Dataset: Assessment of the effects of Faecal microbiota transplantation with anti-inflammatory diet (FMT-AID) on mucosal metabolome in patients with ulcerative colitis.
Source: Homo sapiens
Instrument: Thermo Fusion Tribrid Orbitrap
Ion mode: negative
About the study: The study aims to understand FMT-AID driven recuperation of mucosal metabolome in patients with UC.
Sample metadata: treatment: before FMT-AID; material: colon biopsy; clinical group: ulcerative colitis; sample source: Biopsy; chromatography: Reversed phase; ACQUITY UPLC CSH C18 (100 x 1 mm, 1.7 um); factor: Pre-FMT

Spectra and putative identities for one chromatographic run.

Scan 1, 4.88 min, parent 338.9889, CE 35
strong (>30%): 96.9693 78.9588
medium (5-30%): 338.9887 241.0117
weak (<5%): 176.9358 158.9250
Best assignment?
Ion C6H13O12P2-, likely [M-H]- of C6H14O12P2; structure open. Likely class: Organooxygen compounds. Confidence 0.99.
Structure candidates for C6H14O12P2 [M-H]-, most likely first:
- Fosfructose, O=P(O)(O)OCC1OC(O)(COP(=O)(O)O)C(O)C1O (0.30)
- 1,6-di-O-phosphono-fructose, O=C(COP(=O)(O)O)C(O)C(O)C(O)COP(=O)(O)O (0.14)
- Fructose 2,6-bisphosphate, O=P(O)(O)OCC1OC(CO)(OP(=O)(O)O)C(O)C1O (0.13)
- something else (0.43)

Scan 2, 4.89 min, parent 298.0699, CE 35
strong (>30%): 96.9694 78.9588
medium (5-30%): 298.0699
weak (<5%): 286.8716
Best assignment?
Peaks explained: 96.9694 H2O4P-, 78.9588 O3P-. Ion formula C9H17NO8P-; adduct and structure open. Confidence 0.99.

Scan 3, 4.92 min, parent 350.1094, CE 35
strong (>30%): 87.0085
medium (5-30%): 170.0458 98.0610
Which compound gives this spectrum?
Assigned ions: 170.0458 C7H8NO4-, 98.0610 C5H8NO-, 87.0085 C3H3O3-. Ion C13H20NO10-, likely [M-H]- of C13H21NO10; structure open. Confidence 0.96.
Structure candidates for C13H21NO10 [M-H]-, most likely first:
- N-Acetyl-9-O-acetylneuraminic acid, CC(=O)NC1C(O)CC(O)(C(=O)O)OC1C(O)C(O)COC(C)=O (0.47)
- 7-O-Acetyl-N-acetylneuraminic acid, CC(=O)NC1C(O)CC(O)(C(=O)O)OC1C(OC(C)=O)C(O)CO (0.10)
- CC(=O)NC(C(O)CC(=O)C(=O)O)C(O)C(O)C(O)COC(C)=O (0.05)
- CC(=O)NC1C(O)CC(O)(C(=O)O)OC1C(O)C(CO)OC(C)=O (0.04)
- CC(=O)NC1C(OC(C)=O)CC(O)(C(=O)O)OC1C(O)C(O)CO (0.03)
- something else (0.31)

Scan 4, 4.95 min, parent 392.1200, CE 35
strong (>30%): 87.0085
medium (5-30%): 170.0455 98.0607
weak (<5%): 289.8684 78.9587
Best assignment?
Ion C15H22NO11-, likely [M-H]- of C15H23NO11; structure open. Likely class: Organooxygen compounds. Confidence 0.91.
Structure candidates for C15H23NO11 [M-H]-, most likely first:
- CC(=O)NC1C(O)CC(O)(C(=O)O)OC1C(O)C(COC(C)=O)OC(C)=O (0.18)
- CC(=O)NC1C(O)CC(O)(C(=O)O)OC1C(OC(C)=O)C(O)COC(C)=O (0.12)
- CC(=O)NC(C(O)CC(=O)C(=O)O)C(O)C(OC(C)=O)C(O)COC(C)=O (0.03)
- something else (0.67)

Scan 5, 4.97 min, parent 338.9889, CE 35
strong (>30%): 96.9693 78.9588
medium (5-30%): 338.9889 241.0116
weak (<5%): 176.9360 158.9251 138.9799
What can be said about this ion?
Ion C6H13O12P2-, likely [M-H]- of C6H14O12P2; structure open. Likely class: Organooxygen compounds. Confidence 0.99.
Structure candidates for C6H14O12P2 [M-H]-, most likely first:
- Fosfructose, O=P(O)(O)OCC1OC(O)(COP(=O)(O)O)C(O)C1O (0.30)
- 1,6-di-O-phosphono-fructose, O=C(COP(=O)(O)O)C(O)C(O)C(O)COP(=O)(O)O (0.14)
- Fructose 2,6-bisphosphate, O=P(O)(O)OCC1OC(CO)(OP(=O)(O)O)C(O)C1O (0.13)
- something else (0.43)

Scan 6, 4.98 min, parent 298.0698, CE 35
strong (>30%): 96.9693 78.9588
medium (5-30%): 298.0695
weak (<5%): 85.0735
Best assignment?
Ion C9H17NO8P-, likely [M-H]- of C9H18NO8P; structure open. Confidence 0.98.
Structure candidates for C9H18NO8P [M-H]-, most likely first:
- Phosphopantothenic acid, CC(C)(COP(=O)(O)O)C(O)C(=O)NCCC(=O)O (0.42)
- CC(NC(=O)C(O)C(C)(C)COP(=O)(O)O)C(=O)O (0.04)
- something else (0.54)

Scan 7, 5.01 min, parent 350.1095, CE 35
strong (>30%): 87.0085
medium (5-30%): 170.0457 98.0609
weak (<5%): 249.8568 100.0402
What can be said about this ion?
Ion C13H20NO10-, likely [M-H]- of C13H21NO10; structure open. Likely class: Organooxygen compounds. Confidence 0.95.
Structure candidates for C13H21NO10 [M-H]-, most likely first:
- N-Acetyl-9-O-acetylneuraminic acid, CC(=O)NC1C(O)CC(O)(C(=O)O)OC1C(O)C(O)COC(C)=O (0.47)
- 7-O-Acetyl-N-acetylneuraminic acid, CC(=O)NC1C(O)CC(O)(C(=O)O)OC1C(OC(C)=O)C(O)CO (0.10)
- CC(=O)NC(C(O)CC(=O)C(=O)O)C(O)C(O)C(O)COC(C)=O (0.05)
- CC(=O)NC1C(O)CC(O)(C(=O)O)OC1C(O)C(CO)OC(C)=O (0.04)
- CC(=O)NC1C(OC(C)=O)CC(O)(C(=O)O)OC1C(O)C(O)CO (0.03)
- something else (0.31)

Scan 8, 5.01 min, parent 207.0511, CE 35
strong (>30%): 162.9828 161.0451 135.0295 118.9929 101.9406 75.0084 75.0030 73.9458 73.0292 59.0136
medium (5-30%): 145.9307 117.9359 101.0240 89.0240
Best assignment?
Main product ions: 161.0451 C6H9O5-, 135.0295 C4H7O5-, 75.0084 C2H3O3-, 73.0292 C3H5O2-. Ion formula C7H11O7-; adduct and structure open. Confidence 0.99.

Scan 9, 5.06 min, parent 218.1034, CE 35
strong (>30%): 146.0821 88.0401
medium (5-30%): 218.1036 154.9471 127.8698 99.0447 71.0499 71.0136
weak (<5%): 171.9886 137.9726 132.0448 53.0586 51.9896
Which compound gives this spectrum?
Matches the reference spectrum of pantothenic acid. Formula C9H17NO5, ion [M-H]-, structure CC(C)(CO)C(O)C(=O)NCCC(=O)O. Class: Organooxygen compounds.

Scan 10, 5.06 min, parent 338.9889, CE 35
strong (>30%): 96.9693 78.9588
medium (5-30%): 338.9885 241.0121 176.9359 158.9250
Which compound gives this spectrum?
Ion C6H13O12P2-, likely [M-H]- of C6H14O12P2; structure open. Likely class: Organooxygen compounds. Confidence 0.99.
Structure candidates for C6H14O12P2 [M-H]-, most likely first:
- Fosfructose, O=P(O)(O)OCC1OC(O)(COP(=O)(O)O)C(O)C1O (0.30)
- 1,6-di-O-phosphono-fructose, O=C(COP(=O)(O)O)C(O)C(O)C(O)COP(=O)(O)O (0.14)
- Fructose 2,6-bisphosphate, O=P(O)(O)OCC1OC(CO)(OP(=O)(O)O)C(O)C1O (0.13)
- something else (0.43)

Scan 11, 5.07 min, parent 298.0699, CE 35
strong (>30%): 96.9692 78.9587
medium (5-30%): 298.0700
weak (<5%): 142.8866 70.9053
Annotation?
Fragments: 96.9692 H2O4P-, 78.9587 O3P-. Ion C9H17NO8P-, likely [M-H]- of C9H18NO8P; structure open. Confidence 0.94.
Structure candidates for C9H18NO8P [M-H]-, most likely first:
- Phosphopantothenic acid, CC(C)(COP(=O)(O)O)C(O)C(=O)NCCC(=O)O (0.41)
- CC(NC(=O)C(O)C(C)(C)COP(=O)(O)O)C(=O)O (0.07)
- something else (0.52)

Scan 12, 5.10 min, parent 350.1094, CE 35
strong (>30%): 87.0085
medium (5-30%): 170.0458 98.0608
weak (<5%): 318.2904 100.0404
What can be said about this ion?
Ion C13H20NO10-, likely [M-H]- of C13H21NO10; structure open. Confidence 0.96.
Structure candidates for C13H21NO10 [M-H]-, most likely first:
- N-Acetyl-9-O-acetylneuraminic acid, CC(=O)NC1C(O)CC(O)(C(=O)O)OC1C(O)C(O)COC(C)=O (0.47)
- 7-O-Acetyl-N-acetylneuraminic acid, CC(=O)NC1C(O)CC(O)(C(=O)O)OC1C(OC(C)=O)C(O)CO (0.10)
- CC(=O)NC(C(O)CC(=O)C(=O)O)C(O)C(O)C(O)COC(C)=O (0.05)
- CC(=O)NC1C(O)CC(O)(C(=O)O)OC1C(O)C(CO)OC(C)=O (0.04)
- CC(=O)NC1C(OC(C)=O)CC(O)(C(=O)O)OC1C(O)C(O)CO (0.03)
- something else (0.31)

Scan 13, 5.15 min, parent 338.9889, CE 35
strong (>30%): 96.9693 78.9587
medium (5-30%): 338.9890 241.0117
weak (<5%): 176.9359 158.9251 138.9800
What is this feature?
Main product ions: 96.9693 H2O4P-, 78.9587 O3P-. Ion C6H13O12P2-, likely [M-H]- of C6H14O12P2; structure open. Likely class: Organooxygen compounds. Confidence 0.99.
Structure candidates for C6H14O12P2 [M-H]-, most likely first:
- Fosfructose, O=P(O)(O)OCC1OC(O)(COP(=O)(O)O)C(O)C1O (0.30)
- 1,6-di-O-phosphono-fructose, O=C(COP(=O)(O)O)C(O)C(O)C(O)COP(=O)(O)O (0.14)
- Fructose 2,6-bisphosphate, O=P(O)(O)OCC1OC(CO)(OP(=O)(O)O)C(O)C1O (0.13)
- something else (0.43)

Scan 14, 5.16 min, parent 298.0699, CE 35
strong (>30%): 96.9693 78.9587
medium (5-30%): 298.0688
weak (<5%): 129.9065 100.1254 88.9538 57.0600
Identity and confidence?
Ion C9H17NO8P-, likely [M-H]- of C9H18NO8P; structure open. Confidence 0.98.
Structure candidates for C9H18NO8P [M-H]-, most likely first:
- Phosphopantothenic acid, CC(C)(COP(=O)(O)O)C(O)C(=O)NCCC(=O)O (0.46)
- CC(NC(=O)C(O)C(C)(C)COP(=O)(O)O)C(=O)O (0.05)
- something else (0.49)

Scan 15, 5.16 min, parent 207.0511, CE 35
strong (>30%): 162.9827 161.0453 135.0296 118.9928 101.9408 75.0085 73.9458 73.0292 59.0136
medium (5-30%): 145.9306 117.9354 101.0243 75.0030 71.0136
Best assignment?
Assigned ions: 135.0296 C4H7O5-, 73.0292 C3H5O2-. Ion formula C7H11O7-; adduct and structure open. Confidence 0.99.

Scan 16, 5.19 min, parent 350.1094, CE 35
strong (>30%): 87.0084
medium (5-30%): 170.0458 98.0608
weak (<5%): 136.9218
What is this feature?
Ion C13H20NO10-, likely [M-H]- of C13H21NO10; structure open. Likely class: Organooxygen compounds. Confidence 0.95.
Structure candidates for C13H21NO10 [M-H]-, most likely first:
- N-Acetyl-9-O-acetylneuraminic acid, CC(=O)NC1C(O)CC(O)(C(=O)O)OC1C(O)C(O)COC(C)=O (0.47)
- 7-O-Acetyl-N-acetylneuraminic acid, CC(=O)NC1C(O)CC(O)(C(=O)O)OC1C(OC(C)=O)C(O)CO (0.10)
- CC(=O)NC(C(O)CC(=O)C(=O)O)C(O)C(O)C(O)COC(C)=O (0.05)
- CC(=O)NC1C(O)CC(O)(C(=O)O)OC1C(O)C(CO)OC(C)=O (0.04)
- CC(=O)NC1C(OC(C)=O)CC(O)(C(=O)O)OC1C(O)C(O)CO (0.03)
- something else (0.31)

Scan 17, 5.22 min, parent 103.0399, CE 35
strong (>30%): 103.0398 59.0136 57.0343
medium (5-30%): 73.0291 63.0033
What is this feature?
Fragment formulas: 73.0291 C3H5O2-, 59.0136 C2H3O2-, 57.0343 C3H5O-. Ion formula C4H7O3-; adduct and structure open. Likely class: Organooxygen compounds. Confidence 1.00.

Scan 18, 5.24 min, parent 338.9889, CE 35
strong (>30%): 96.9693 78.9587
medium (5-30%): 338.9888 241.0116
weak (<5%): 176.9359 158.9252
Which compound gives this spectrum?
Ion C6H13O12P2-, likely [M-H]- of C6H14O12P2; structure open. Likely class: Organooxygen compounds. Confidence 0.99.
Structure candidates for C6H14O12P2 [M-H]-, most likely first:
- Fosfructose, O=P(O)(O)OCC1OC(O)(COP(=O)(O)O)C(O)C1O (0.30)
- 1,6-di-O-phosphono-fructose, O=C(COP(=O)(O)O)C(O)C(O)C(O)COP(=O)(O)O (0.14)
- Fructose 2,6-bisphosphate, O=P(O)(O)OCC1OC(CO)(OP(=O)(O)O)C(O)C1O (0.13)
- something else (0.43)

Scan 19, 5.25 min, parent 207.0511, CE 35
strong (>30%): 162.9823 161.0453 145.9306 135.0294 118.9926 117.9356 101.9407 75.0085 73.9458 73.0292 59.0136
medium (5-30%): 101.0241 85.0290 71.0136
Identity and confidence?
Ion formula C7H11O7-; adduct and structure open. Confidence 0.99.

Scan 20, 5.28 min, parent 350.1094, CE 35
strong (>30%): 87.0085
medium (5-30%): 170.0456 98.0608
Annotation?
Main product ions: 170.0456 C7H8NO4-, 98.0608 C5H8NO-, 87.0085 C3H3O3-. Ion C13H20NO10-, likely [M-H]- of C13H21NO10; structure open. Confidence 0.96.
Structure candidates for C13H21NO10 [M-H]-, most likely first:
- N-Acetyl-9-O-acetylneuraminic acid, CC(=O)NC1C(O)CC(O)(C(=O)O)OC1C(O)C(O)COC(C)=O (0.47)
- 7-O-Acetyl-N-acetylneuraminic acid, CC(=O)NC1C(O)CC(O)(C(=O)O)OC1C(OC(C)=O)C(O)CO (0.10)
- CC(=O)NC(C(O)CC(=O)C(=O)O)C(O)C(O)C(O)COC(C)=O (0.05)
- CC(=O)NC1C(O)CC(O)(C(=O)O)OC1C(O)C(CO)OC(C)=O (0.04)
- CC(=O)NC1C(OC(C)=O)CC(O)(C(=O)O)OC1C(O)C(O)CO (0.03)
- something else (0.31)

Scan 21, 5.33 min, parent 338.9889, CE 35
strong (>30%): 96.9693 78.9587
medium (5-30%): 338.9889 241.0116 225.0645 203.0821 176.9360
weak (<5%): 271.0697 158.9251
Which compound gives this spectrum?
Ion C6H13O12P2-, likely [M-H]- of C6H14O12P2; structure open. Likely class: Organooxygen compounds. Confidence 0.98.
Structure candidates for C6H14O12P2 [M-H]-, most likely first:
- Fosfructose, O=P(O)(O)OCC1OC(O)(COP(=O)(O)O)C(O)C1O (0.30)
- 1,6-di-O-phosphono-fructose, O=C(COP(=O)(O)O)C(O)C(O)C(O)COP(=O)(O)O (0.14)
- Fructose 2,6-bisphosphate, O=P(O)(O)OCC1OC(CO)(OP(=O)(O)O)C(O)C1O (0.13)
- something else (0.43)

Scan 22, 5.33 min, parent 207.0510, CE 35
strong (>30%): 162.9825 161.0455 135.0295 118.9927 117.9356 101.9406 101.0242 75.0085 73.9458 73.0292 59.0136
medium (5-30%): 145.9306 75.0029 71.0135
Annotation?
Ion formula C7H11O7-; adduct and structure open. Confidence 0.99.

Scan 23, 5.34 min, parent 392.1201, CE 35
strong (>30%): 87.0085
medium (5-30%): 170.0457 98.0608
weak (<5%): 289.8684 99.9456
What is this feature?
Ion C15H22NO11-, likely [M-H]- of C15H23NO11; structure open. Confidence 0.91.
Structure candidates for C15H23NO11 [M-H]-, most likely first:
- CC(=O)NC1C(O)CC(O)(C(=O)O)OC1C(O)C(COC(C)=O)OC(C)=O (0.18)
- CC(=O)NC1C(O)CC(O)(C(=O)O)OC1C(OC(C)=O)C(O)COC(C)=O (0.12)
- CC(=O)NC(C(O)CC(=O)C(=O)O)C(O)C(OC(C)=O)C(O)COC(C)=O (0.03)
- something else (0.67)

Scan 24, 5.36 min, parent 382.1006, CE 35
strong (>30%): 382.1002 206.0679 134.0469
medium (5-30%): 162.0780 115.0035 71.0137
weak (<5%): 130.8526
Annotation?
[M-H]-, C14H17N5O8, O=C(O)CC(Nc1ncnc2c1ncn2C1OC(CO)C(O)C1O)C(=O)O, S-N6-succinyladenosine [level 2]

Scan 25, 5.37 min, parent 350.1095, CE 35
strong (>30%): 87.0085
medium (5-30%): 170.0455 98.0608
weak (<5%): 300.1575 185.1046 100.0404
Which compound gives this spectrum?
Ion C13H20NO10-, likely [M-H]- of C13H21NO10; structure open. Likely class: Organooxygen compounds. Confidence 0.96.
Structure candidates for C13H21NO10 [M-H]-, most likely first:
- N-Acetyl-9-O-acetylneuraminic acid, CC(=O)NC1C(O)CC(O)(C(=O)O)OC1C(O)C(O)COC(C)=O (0.47)
- 7-O-Acetyl-N-acetylneuraminic acid, CC(=O)NC1C(O)CC(O)(C(=O)O)OC1C(OC(C)=O)C(O)CO (0.10)
- CC(=O)NC(C(O)CC(=O)C(=O)O)C(O)C(O)C(O)COC(C)=O (0.05)
- CC(=O)NC1C(O)CC(O)(C(=O)O)OC1C(O)C(CO)OC(C)=O (0.04)
- CC(=O)NC1C(OC(C)=O)CC(O)(C(=O)O)OC1C(O)C(O)CO (0.03)
- something else (0.31)

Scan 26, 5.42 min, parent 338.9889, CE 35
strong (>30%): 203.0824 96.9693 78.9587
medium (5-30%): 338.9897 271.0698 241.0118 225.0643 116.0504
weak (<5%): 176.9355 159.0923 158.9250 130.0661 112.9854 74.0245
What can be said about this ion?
Ion C6H13O12P2-, likely [M-H]- of C6H14O12P2; structure open. Likely class: Organooxygen compounds. Confidence 1.00.
Structure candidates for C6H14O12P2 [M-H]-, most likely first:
- Fructose 2,6-bisphosphate, O=P(O)(O)OCC1OC(CO)(OP(=O)(O)O)C(O)C1O (0.30)
- 1,6-di-O-phosphono-fructose, O=C(COP(=O)(O)O)C(O)C(O)C(O)COP(=O)(O)O (0.18)
- Fosfructose, O=P(O)(O)OCC1OC(O)(COP(=O)(O)O)C(O)C1O (0.15)
- O=C(C(CO)OP(=O)(O)O)C(O)C(O)COP(=O)(O)O (0.07)
- O=P(O)(O)OCC1OC(O)C(O)C(OP(=O)(O)O)C1O (0.06)
- something else (0.24)

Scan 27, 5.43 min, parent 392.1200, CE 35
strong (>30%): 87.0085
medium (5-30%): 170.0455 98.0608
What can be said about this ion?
Ion C15H22NO11-, likely [M-H]- of C15H23NO11; structure open. Confidence 0.92.
Structure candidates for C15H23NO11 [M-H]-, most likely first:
- CC(=O)NC1C(O)CC(O)(C(=O)O)OC1C(O)C(COC(C)=O)OC(C)=O (0.18)
- CC(=O)NC1C(O)CC(O)(C(=O)O)OC1C(OC(C)=O)C(O)COC(C)=O (0.12)
- CC(=O)NC(C(O)CC(=O)C(=O)O)C(O)C(OC(C)=O)C(O)COC(C)=O (0.03)
- something else (0.67)

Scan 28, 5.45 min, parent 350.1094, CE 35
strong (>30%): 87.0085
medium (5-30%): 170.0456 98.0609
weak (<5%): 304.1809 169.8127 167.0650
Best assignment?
Fragment formulas: 98.0609 C5H8NO-, 87.0085 C3H3O3-. Ion C13H20NO10-, likely [M-H]- of C13H21NO10; structure open. Likely class: Organooxygen compounds. Confidence 0.95.
Structure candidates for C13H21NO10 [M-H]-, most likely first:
- N-Acetyl-9-O-acetylneuraminic acid, CC(=O)NC1C(O)CC(O)(C(=O)O)OC1C(O)C(O)COC(C)=O (0.47)
- 7-O-Acetyl-N-acetylneuraminic acid, CC(=O)NC1C(O)CC(O)(C(=O)O)OC1C(OC(C)=O)C(O)CO (0.10)
- CC(=O)NC(C(O)CC(=O)C(=O)O)C(O)C(O)C(O)COC(C)=O (0.05)
- CC(=O)NC1C(O)CC(O)(C(=O)O)OC1C(O)C(CO)OC(C)=O (0.04)
- CC(=O)NC1C(OC(C)=O)CC(O)(C(=O)O)OC1C(O)C(O)CO (0.03)
- something else (0.31)

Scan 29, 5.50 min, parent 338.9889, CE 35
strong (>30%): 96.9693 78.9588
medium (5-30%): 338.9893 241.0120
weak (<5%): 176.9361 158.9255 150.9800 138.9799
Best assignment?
Ion C6H13O12P2-, likely [M-H]- of C6H14O12P2; structure open. Confidence 0.99.
Structure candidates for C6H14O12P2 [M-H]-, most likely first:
- Fosfructose, O=P(O)(O)OCC1OC(O)(COP(=O)(O)O)C(O)C1O (0.30)
- 1,6-di-O-phosphono-fructose, O=C(COP(=O)(O)O)C(O)C(O)C(O)COP(=O)(O)O (0.14)
- Fructose 2,6-bisphosphate, O=P(O)(O)OCC1OC(CO)(OP(=O)(O)O)C(O)C1O (0.13)
- something else (0.43)

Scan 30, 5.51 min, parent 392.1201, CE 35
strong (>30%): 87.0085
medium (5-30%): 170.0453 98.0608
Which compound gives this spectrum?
Ion C15H22NO11-, likely [M-H]- of C15H23NO11; structure open. Likely class: Organooxygen compounds. Confidence 0.92.
Structure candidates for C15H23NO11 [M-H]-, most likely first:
- CC(=O)NC1C(O)CC(O)(C(=O)O)OC1C(O)C(COC(C)=O)OC(C)=O (0.18)
- CC(=O)NC1C(O)CC(O)(C(=O)O)OC1C(OC(C)=O)C(O)COC(C)=O (0.12)
- CC(=O)NC(C(O)CC(=O)C(=O)O)C(O)C(OC(C)=O)C(O)COC(C)=O (0.03)
- something else (0.67)

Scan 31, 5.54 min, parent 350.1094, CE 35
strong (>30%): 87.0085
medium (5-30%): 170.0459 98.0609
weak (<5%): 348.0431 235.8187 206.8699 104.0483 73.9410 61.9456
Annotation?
Fragments: 98.0609 C5H8NO-, 87.0085 C3H3O3-. Ion C13H20NO10-, likely [M-H]- of C13H21NO10; structure open. Likely class: Organooxygen compounds. Confidence 0.94.
Structure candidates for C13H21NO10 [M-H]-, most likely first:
- N-Acetyl-9-O-acetylneuraminic acid, CC(=O)NC1C(O)CC(O)(C(=O)O)OC1C(O)C(O)COC(C)=O (0.47)
- 7-O-Acetyl-N-acetylneuraminic acid, CC(=O)NC1C(O)CC(O)(C(=O)O)OC1C(OC(C)=O)C(O)CO (0.10)
- CC(=O)NC(C(O)CC(=O)C(=O)O)C(O)C(O)C(O)COC(C)=O (0.05)
- CC(=O)NC1C(O)CC(O)(C(=O)O)OC1C(O)C(CO)OC(C)=O (0.04)
- CC(=O)NC1C(OC(C)=O)CC(O)(C(=O)O)OC1C(O)C(O)CO (0.03)
- something else (0.31)

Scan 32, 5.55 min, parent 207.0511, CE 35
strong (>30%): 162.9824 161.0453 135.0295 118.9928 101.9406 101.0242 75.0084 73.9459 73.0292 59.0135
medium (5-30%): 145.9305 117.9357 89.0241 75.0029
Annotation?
Ion formula C7H11O7-; adduct and structure open. Confidence 0.99.

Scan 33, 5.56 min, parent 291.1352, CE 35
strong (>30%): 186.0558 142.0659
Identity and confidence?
Ion formula probably C15H19N2O4-. Another ion of the same compound would help confirm this. Confidence 0.86.
